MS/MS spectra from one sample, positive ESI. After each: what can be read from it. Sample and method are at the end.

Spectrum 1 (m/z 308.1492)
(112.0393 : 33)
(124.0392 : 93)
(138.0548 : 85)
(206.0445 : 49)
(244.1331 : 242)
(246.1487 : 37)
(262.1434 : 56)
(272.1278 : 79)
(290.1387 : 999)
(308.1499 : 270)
Ion C16H22NO5+, likely [M+H]+ of C16H21NO5; structure open. Retention 4.1 min.

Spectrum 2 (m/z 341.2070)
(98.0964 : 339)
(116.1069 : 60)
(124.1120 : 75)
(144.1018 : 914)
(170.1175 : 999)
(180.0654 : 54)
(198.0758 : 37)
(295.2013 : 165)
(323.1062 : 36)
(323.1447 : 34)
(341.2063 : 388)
Perindoprilat, CCCC(NC(C)C(=O)N1C(C(=O)O)CC2CCCCC21)C(=O)O or a close isomer (C17H28N2O5, [M+H]+). Retention 4.1 min.
Candidates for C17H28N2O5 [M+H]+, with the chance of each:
0.96 Perindoprilat, CCCC(NC(C)C(=O)N1C(C(=O)O)CC2CCCCC21)C(=O)O
0.04 none of these

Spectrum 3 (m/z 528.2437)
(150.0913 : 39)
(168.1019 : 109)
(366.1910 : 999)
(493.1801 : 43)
Ion C25H38NO11+, likely [M+H]+ of C25H37NO11; structure open. Retention 4.1 min.
Candidates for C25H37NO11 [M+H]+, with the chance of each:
0.15 CC=C1CC(C)C(C)(OC2OC(CO)C(O)C(O)C2O)C(=O)OCC2=CCN(C)CCC(OC1=O)C2=O (in silico)
0.85 none of these

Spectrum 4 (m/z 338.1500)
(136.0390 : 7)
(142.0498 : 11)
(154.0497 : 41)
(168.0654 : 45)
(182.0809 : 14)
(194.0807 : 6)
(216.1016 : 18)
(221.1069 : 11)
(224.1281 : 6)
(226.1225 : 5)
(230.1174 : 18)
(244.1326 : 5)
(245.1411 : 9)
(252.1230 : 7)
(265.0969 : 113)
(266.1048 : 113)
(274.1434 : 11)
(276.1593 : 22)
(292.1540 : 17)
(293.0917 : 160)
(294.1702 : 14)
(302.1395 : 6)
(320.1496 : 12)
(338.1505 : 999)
Zolpidem carboxylic acid, Cc1ccc2nc(-c3ccc(C(=O)O)cc3)c(CC(=O)N(C)C)n2c1 or a close isomer (C19H19N3O3, [M+H]+). Retention 4.1 min.
Candidates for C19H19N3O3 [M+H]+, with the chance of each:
0.30 Zolpidem carboxylic acid, Cc1ccc2nc(-c3ccc(C(=O)O)cc3)c(CC(=O)N(C)C)n2c1
0.25 Cc1ccc(-c2nc3ccc(C(=O)O)cn3c2CC(=O)N(C)C)cc1
0.45 none of these

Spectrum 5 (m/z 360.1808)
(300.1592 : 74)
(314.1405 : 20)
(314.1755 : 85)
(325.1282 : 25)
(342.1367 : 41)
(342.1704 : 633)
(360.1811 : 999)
Ion formula C20H26NO5+; adduct and structure open. Retention 4.1 min.

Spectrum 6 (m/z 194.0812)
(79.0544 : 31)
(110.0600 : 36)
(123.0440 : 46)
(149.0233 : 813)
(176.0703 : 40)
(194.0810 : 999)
Ion formula C10H12NO3+; adduct and structure open. Class: Benzene and substituted derivatives. Retention 4.1 min.

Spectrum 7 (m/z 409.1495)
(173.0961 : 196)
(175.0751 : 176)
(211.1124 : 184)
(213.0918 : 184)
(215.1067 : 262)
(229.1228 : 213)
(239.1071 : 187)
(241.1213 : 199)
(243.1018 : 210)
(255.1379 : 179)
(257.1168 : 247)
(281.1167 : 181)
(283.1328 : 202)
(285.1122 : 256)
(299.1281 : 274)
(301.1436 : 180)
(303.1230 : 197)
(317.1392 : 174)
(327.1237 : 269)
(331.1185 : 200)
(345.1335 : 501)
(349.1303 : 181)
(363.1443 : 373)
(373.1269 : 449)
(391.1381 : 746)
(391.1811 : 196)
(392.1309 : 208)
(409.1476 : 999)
Ion formula C20H25O9+; adduct and structure open. Retention 4.1 min.

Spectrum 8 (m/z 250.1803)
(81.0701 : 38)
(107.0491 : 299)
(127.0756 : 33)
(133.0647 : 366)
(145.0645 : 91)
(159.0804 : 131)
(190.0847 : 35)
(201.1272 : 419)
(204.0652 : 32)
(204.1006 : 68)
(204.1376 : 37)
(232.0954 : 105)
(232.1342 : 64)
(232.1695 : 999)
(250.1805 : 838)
Formula C15H23NO2, ion [M+H]+. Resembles N,O-Didesvenlafaxine (CNCC(c1ccc(O)cc1)C1(O)CCCCC1) but not peak for peak; possibly an isomer. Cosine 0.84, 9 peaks. Retention 4.2 min.

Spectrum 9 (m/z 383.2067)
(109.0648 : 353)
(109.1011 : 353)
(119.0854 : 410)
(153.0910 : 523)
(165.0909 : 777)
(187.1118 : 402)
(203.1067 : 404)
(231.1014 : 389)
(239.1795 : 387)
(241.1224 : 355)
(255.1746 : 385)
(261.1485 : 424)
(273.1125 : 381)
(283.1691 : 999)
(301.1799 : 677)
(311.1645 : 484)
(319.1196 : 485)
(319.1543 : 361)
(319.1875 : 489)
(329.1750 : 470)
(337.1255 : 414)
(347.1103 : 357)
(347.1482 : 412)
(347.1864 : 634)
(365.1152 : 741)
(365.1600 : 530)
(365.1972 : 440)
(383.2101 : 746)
Ion formula C20H31O7+; adduct and structure open. Retention 4.2 min.

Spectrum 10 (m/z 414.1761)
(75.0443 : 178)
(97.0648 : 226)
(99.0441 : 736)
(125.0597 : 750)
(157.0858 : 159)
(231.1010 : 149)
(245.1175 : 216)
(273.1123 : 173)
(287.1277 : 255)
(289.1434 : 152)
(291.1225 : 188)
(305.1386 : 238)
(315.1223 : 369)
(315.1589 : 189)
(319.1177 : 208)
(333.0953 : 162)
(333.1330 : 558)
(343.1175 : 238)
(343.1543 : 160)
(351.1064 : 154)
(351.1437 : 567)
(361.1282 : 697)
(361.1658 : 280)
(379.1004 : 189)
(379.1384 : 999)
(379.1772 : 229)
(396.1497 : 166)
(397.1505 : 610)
Ion C19H28NO9+, likely [M+NH4]+ of C19H24O9; structure open. Retention 4.2 min.

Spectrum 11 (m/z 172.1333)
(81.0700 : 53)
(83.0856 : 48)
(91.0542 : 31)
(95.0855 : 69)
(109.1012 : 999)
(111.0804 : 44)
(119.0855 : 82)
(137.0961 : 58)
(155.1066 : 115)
Ion C9H18NO2+, likely [M+NH4]+ of C9H14O2; structure open. Retention 4.2 min.

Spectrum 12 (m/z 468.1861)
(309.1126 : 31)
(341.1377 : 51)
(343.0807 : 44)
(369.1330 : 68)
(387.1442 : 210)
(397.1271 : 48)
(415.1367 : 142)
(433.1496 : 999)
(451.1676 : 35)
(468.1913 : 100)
Ion C22H30NO10+, likely [M+NH4]+ of C22H26O10; structure open. Retention 4.2 min.

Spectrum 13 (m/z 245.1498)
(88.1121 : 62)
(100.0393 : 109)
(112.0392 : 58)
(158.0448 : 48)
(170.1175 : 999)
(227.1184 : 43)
Ion C11H21N2O4+, likely [M+H]+ of C11H20N2O4; structure open. Retention 4.2 min.
Candidates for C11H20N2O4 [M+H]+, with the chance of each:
0.43 2-[[4-(3-methylbutylamino)-4-oxobutanoyl]amino]acetic acid, CC(C)CCNC(=O)CCC(=O)NCC(=O)O
0.32 2-[[4-oxo-4-(pentylamino)butanoyl]amino]acetic acid, CCCCCNC(=O)CCC(=O)NCC(=O)O
0.25 none of these

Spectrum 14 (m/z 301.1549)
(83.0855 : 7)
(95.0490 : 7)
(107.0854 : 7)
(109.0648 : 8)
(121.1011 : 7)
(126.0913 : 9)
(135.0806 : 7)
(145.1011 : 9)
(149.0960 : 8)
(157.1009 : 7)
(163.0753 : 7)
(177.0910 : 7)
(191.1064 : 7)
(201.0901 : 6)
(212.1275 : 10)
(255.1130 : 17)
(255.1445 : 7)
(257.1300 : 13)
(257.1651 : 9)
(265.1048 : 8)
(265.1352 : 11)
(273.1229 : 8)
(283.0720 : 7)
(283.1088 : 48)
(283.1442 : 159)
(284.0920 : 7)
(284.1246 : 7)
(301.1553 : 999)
Ion formula C17H21N2O3+; adduct and structure open. Retention 4.3 min.

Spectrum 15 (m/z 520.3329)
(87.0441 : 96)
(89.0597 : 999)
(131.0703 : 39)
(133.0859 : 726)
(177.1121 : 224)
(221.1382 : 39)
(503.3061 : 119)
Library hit: undecaethylene glycol; C22H46O12; [M+NH4]+; C(COCCOCCOCCO)OCCOCCOCCOCCOCCOCCOCCO. Retention 4.3 min.

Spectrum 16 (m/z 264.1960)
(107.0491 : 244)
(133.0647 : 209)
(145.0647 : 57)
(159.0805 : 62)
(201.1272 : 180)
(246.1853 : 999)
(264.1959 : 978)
[M+H]+ of C16H25NO2. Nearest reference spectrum Desvenlafaxine, CN(C)CC(c1ccc(O)cc1)C1(O)CCCCC1; the fit is partial, so an isomer is as likely. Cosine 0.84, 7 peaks. Retention 4.3 min.

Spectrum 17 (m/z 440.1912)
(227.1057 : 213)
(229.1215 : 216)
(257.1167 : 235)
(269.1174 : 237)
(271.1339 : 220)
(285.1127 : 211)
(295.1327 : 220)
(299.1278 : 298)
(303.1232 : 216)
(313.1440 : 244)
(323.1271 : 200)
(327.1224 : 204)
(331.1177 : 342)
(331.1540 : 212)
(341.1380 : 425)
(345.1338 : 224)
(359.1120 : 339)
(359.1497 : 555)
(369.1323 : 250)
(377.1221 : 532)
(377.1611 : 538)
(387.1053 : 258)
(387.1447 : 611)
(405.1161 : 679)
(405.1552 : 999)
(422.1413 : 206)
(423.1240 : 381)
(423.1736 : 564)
Ion C21H30NO9+, likely [M+NH4]+ of C21H26O9; structure open. Retention 4.3 min.

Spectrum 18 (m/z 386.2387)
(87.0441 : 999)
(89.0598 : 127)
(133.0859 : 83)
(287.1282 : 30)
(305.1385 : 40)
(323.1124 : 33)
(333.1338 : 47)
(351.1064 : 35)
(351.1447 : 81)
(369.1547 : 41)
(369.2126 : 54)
Ion C16H36NO9+, likely [M+NH4]+ of C16H32O9; structure open. Retention 4.3 min.

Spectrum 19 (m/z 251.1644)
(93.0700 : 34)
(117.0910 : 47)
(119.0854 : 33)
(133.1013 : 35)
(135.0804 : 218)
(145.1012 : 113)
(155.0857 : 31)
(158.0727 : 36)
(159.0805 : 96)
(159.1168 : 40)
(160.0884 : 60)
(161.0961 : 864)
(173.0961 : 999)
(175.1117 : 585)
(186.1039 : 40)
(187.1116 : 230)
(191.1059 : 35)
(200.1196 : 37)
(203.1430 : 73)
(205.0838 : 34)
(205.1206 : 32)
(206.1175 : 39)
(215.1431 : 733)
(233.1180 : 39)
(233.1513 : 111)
Ion formula C15H23O3+; adduct and structure open. Retention 4.4 min.

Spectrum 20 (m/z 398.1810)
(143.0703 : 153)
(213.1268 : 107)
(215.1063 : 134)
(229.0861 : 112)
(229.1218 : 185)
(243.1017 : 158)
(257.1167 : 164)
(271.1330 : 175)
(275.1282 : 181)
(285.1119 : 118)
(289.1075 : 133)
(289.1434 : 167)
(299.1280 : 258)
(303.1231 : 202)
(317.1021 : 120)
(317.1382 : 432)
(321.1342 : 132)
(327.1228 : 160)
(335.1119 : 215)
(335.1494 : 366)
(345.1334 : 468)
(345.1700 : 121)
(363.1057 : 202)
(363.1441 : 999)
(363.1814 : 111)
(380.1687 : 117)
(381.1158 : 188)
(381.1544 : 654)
Ion formula C19H28NO8+; adduct and structure open. Retention 4.4 min.

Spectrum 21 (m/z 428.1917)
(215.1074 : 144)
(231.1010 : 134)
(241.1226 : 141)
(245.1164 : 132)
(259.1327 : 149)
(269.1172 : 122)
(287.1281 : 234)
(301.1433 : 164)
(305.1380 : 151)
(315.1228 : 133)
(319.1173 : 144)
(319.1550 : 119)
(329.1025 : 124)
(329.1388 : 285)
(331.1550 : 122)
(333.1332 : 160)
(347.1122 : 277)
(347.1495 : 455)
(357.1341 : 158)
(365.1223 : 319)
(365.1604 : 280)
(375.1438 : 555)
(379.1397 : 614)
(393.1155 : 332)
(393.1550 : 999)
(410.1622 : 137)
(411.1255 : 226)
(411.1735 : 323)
Ion C20H30NO9+, likely [M+NH4]+ of C20H26O9; structure open. Retention 4.5 min.

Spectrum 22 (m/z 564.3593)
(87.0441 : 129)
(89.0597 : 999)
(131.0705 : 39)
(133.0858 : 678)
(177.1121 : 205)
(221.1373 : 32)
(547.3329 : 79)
[M+NH4]+ of dodecaethylene glycol (C24H50O13); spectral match. C(COCCOCCOCCOCCOCCOCCOCCOCCOCCO)OCCOCCO. Retention 4.5 min.

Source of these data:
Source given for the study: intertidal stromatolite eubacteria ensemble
MS platform: Q Exactive
Material: pool water (dissolved organic matter)
Extract: methanol (100%)
Setting: stromatolite barrage pool
Site: S1
Method: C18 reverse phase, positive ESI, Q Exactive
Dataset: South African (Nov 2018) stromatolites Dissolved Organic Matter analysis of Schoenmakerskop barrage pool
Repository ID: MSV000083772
